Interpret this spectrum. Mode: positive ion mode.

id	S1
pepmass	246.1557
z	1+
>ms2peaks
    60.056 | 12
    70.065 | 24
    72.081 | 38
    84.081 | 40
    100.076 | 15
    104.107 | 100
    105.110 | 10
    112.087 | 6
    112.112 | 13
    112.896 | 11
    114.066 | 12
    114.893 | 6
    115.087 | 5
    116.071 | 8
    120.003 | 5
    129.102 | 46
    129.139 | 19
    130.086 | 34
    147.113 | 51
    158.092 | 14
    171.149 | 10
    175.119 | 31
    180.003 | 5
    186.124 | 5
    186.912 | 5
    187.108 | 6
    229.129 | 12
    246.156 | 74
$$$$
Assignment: Ion C9H20N5O3+, likely [M+H]+ of C9H19N5O3; structure open. Retention 14 s.
Ranked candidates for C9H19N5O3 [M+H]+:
Arginylalanine, CC(NC(=O)C(N)CCCNC(=N)N)C(=O)O, p=0.06
alanylarginine, CC(N)C(=O)NC(CCCN=C(N)N)C(=O)O, p=0.06
something else, p=0.88

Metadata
Organism: Bifidobacterium breve
Acquired on: Q Exactive
Preparation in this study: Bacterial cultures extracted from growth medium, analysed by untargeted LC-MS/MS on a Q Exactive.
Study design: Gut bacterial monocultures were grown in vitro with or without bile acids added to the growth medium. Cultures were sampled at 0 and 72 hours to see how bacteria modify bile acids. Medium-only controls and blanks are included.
Sample: strain: G001025175 | Bifidobacterium breve EX336960VC19; material: bacterial culture; treatment: no bile acids (control); time: 72 h
Study: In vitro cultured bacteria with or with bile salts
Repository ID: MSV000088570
